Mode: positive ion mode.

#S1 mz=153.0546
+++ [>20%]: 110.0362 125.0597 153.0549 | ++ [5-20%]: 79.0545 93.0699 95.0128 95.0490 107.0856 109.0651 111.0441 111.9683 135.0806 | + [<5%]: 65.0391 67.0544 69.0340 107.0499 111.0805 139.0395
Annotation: Peaks explained: 125.0597 C7H9O2+, 111.0441 C6H7O2+, 109.0651 C7H9O+, 95.0490 C6H7O+, 95.0128 C5H3O2+, 79.0545 C6H7+. Composition C8H9O3+; not identified further. Possibly formed in the source. Confidence 1.00. Elutes at 1.8 min.

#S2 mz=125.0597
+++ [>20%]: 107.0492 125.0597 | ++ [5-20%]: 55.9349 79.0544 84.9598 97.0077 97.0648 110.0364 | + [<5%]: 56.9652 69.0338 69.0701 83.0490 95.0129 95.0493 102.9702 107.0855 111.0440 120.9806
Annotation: Fragment formulas: 107.0492 C7H7O+, 79.0544 C6H7+. Composition C7H9O2+; not identified further. Likely class: Phenols. Confidence 1.00. Elutes at 1.8 min.
Ranked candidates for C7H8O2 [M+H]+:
- Guaiacol, COc1ccccc1O 0.17
- 4-Methylcatechol, Cc1ccc(O)c(O)c1 0.05
- Methylhydroquinone, Cc1cc(O)ccc1O 0.04
- 4-Methoxyphenol, COc1ccc(O)cc1 0.04
- 3-methylcatechol, Cc1cccc(O)c1O 0.03
- none of these 0.67

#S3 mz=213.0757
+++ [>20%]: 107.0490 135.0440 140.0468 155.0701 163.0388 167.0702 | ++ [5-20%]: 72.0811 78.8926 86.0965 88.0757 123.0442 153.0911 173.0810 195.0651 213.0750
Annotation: Best formula C10H12O5 as [M+H]+; not identified further. Elutes at 1.8 min.

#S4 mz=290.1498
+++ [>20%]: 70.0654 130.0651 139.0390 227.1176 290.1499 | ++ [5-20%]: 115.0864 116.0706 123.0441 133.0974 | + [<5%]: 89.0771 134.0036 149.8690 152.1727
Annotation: Main product ions: 130.0651 C9H8N+, 70.0654 C4H8N+. Composition C15H20N3O3+; not identified further. Confidence 0.99. Elutes at 1.9 min.

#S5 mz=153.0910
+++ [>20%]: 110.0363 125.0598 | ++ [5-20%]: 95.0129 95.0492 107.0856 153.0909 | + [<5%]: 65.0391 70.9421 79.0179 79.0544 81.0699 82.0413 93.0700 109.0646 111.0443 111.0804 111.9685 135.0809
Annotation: Composition C9H13O2+; not identified further. Confidence 1.00. Elutes at 1.9 min.

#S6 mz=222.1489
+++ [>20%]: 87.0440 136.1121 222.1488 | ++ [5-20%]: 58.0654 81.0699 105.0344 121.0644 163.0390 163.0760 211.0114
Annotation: Fragment formulas: 136.1121 C9H14N+, 121.0644 C8H9O+, 87.0440 C4H7O2+. Composition C13H20NO2+; not identified further. Confidence 0.99. Elutes at 1.9 min.

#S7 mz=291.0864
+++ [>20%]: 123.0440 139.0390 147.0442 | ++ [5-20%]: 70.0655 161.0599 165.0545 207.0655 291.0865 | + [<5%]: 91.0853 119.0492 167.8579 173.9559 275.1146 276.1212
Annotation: C15H14O6, seen as [M+H]+. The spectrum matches epicatechin, Oc1cc(O)c2c(c1)OC(c1ccc(O)c(O)c1)C(O)C2 (MSI level 2). Could also be 3`,4,4`,5,7-Pentahydroxyflavan (Oc1cc(O)c2c(c1)OC(c1ccc(O)c(O)c1)CC2O). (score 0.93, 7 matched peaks). Elutes at 1.9 min.

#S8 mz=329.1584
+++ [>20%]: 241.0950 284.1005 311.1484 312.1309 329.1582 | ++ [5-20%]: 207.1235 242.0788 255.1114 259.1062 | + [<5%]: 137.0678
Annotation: Ion C15H22N4NaO3+, likely [M+Na]+ of C15H22N4O3; structure open. Likely class: Carboxylic acids and derivatives. Confidence 0.98. Elutes at 2.0 min.

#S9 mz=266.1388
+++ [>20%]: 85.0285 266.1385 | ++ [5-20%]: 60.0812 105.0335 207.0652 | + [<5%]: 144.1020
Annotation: Neutral losses: C3H9N (trimethylamine) to 207.0652. Diagnostic: 105.0335 benzoyl, 85.0285 acylcarnitine marker. [M]+ of Benzoyl-carnitine (C14H20NO4); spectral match. C[N+](C)(C)CC(CC(=O)O)OC(=O)c1ccccc1. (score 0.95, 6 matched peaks). Elutes at 2.0 min.

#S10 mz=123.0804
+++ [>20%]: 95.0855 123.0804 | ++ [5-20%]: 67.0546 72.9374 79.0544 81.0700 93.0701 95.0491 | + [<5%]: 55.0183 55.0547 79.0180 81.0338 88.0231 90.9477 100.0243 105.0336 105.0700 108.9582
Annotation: Composition C8H11O+; not identified further. Confidence 1.00. Elutes at 2.1 min.

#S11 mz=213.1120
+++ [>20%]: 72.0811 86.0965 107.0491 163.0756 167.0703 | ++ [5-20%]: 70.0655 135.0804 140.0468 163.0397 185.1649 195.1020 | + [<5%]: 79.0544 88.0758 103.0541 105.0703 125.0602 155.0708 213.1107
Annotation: Best formula C11H16O4 as [M+H]+; not identified further. Elutes at 2.1 min.

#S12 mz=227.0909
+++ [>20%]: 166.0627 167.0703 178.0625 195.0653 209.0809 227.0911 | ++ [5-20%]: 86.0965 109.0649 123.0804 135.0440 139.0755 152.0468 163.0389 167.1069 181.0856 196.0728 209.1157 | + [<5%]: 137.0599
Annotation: Composition C11H15O5+; not identified further. Confidence 1.00. Elutes at 2.1 min.

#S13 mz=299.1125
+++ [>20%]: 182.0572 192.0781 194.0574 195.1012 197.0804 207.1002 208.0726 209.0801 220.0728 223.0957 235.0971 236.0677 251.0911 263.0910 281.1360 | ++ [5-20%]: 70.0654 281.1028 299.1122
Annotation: Fragment formulas: 251.0911 C13H15O5+, 223.0957 C12H15O4+, 197.0804 C10H13O4+. Level 4: C14H18O7 | [M+H]+. Elutes at 2.1 min.

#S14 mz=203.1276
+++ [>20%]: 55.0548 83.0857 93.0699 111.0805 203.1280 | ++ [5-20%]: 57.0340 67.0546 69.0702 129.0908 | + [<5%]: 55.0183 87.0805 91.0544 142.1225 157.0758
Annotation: Composition C10H19O4+; not identified further. Confidence 1.00. Elutes at 2.2 min.
Ranked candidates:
- O=C(CCCCCCO)OCC(O)CO as [M+H-H2O]+ (in silico) 0.11
- 2,3-dihydroxypropyl hept-4-enoate, CCC=CCCC(=O)OCC(O)CO as [M+H]+ 0.04
- none of these 0.85

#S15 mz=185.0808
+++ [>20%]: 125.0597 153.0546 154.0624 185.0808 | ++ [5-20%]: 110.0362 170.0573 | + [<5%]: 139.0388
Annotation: Neutral formula C9H12O4 ([M+H]+); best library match 3,4,5-Trimethoxyphenol, SMILES COc1cc(O)cc(OC)c1OC. Regioisomers cannot be ruled out by MS2. Elutes at 2.2 min.

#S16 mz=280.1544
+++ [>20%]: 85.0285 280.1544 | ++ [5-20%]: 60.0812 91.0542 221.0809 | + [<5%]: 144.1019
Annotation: [M]+, C15H22NO4, C[N+](C)(C)CC(CC(=O)O)OC(=O)Cc1ccccc1, Phenylacetyl-carnitine [level 2]. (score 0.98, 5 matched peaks). Elutes at 2.2 min.

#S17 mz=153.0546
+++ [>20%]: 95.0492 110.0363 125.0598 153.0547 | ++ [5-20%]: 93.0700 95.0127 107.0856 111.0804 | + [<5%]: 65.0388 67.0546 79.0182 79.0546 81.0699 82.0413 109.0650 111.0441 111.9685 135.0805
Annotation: Composition C8H9O3+; not identified further. Possibly formed in the source. Confidence 1.00. May be an in-source fragment of S15. Elutes at 2.2 min.

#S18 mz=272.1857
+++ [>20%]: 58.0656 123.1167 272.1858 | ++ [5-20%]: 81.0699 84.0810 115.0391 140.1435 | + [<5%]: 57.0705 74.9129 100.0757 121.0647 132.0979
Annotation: Fragments: 123.1167 C9H15+, 58.0656 C3H8N+. Ion C14H26NO4+, likely [M+H]+ of C14H25NO4; structure open. Likely class: Fatty Acyls. Confidence 0.97. Elutes at 2.2 min.
Ranked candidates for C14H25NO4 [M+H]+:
- COC(=O)CCC(=O)OC1CC(C)(C)NC(C)(C)C1 0.25
- CC1(C)CC(OC(=O)CCCC(=O)O)CC(C)(C)N1 0.23
- CC(CC(=O)OC1CC(C)(C)NC(C)(C)C1)C(=O)O 0.04
- none of these 0.48

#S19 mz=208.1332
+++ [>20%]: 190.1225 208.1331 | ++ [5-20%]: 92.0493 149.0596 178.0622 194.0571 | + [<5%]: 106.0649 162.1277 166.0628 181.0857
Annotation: Composition C12H18NO2+; not identified further. Confidence 1.00. Elutes at 2.2 min.

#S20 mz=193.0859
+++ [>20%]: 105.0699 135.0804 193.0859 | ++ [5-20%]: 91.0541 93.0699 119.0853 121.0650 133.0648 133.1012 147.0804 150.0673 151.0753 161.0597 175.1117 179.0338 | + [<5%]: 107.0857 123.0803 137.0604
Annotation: Composition C11H13O3+; not identified further. Confidence 1.00. Elutes at 2.2 min.

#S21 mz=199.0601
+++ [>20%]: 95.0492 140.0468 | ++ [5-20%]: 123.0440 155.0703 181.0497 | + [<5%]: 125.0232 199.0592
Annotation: [M+H]+ of Syringic acid (C9H10O5); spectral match. COc1cc(C(=O)O)cc(OC)c1O. Class: Benzene and substituted derivatives. Elutes at 2.2 min.

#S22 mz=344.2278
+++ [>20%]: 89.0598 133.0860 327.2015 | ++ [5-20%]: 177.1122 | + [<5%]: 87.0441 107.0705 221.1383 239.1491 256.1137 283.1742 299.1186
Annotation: Fragments: 133.0860 C6H13O3+, 89.0598 C4H9O2+. heptaethylene glycol, OCCOCCOCCOCCOCCOCCOCCO; C14H30O8, [M+NH4]+. No standard was run. Likely class: Organooxygen compounds. Confidence 0.96. Elutes at 2.3 min.
Ranked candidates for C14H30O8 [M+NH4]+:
- heptaethylene glycol, OCCOCCOCCOCCOCCOCCOCCO 0.96
- none of these 0.04

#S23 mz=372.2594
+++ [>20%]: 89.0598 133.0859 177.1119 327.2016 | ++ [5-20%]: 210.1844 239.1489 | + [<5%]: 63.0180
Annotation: Ion C16H38NO8+, likely [M+NH4]+ of C16H34O8; structure open. Likely class: Organooxygen compounds. Confidence 0.94. Elutes at 2.3 min.
Ranked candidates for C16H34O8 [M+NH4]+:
- CCOCCOCCOCCOCCOCCOCCOCCO 0.20
- none of these 0.80

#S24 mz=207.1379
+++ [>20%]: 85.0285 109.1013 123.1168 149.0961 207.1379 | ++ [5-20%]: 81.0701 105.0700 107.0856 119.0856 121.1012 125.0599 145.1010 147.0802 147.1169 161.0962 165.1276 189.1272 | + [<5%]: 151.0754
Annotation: Assigned ions: 123.1168 C9H15+, 85.0285 C4H5O2+. Composition C13H19O2+; not identified further. Confidence 0.99. Elutes at 2.3 min.

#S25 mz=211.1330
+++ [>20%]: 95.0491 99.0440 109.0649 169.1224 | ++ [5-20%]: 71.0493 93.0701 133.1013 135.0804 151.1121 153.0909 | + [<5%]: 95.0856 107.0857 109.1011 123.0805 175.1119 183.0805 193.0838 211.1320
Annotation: Fragments: 169.1224 C10H17O2+, 109.0649 C7H9O+, 99.0440 C5H7O2+, 95.0491 C6H7O+. Composition C12H19O3+; not identified further. Confidence 1.00. Elutes at 2.3 min.

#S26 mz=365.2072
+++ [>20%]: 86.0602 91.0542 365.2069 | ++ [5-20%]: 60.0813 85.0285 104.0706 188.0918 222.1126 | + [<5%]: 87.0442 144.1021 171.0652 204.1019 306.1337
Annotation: Ion C19H29N2O5+, likely [M+H]+ of C19H28N2O5; structure open. Confidence 0.85. Elutes at 2.3 min.
Ranked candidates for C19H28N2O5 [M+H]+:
- C[N+](C)(C)CC(CC(=O)[O-])OC(=O)CCCNC(=O)Cc1ccccc1 (in silico) 0.17
- none of these 0.83

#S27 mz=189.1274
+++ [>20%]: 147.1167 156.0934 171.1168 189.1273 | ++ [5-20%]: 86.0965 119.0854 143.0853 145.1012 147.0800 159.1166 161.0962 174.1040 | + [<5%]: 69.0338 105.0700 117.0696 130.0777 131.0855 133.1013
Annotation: Assigned ions: 171.1168 C13H15+, 147.1167 C11H15+, 145.1012 C11H13+. Formula only (level 4): ion C13H17O+; adduct uncertain. May be an in-source fragment of S24. Elutes at 2.3 min.

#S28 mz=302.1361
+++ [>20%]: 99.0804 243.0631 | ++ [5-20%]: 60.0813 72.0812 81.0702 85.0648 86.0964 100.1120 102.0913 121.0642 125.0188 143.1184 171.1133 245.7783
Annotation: Composition C15H21NNaO4+; not identified further. This ion alone may not settle the call. Confidence 0.91. Elutes at 2.3 min.

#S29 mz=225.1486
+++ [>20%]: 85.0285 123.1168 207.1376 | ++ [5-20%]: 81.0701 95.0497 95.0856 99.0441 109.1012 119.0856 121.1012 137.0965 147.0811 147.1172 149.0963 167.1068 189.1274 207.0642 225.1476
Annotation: Composition C13H21O3+; not identified further. Confidence 1.00. Elutes at 2.3 min.

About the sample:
Source given for the study: environmental samples
Mass spectrometer: Q Exactive
Study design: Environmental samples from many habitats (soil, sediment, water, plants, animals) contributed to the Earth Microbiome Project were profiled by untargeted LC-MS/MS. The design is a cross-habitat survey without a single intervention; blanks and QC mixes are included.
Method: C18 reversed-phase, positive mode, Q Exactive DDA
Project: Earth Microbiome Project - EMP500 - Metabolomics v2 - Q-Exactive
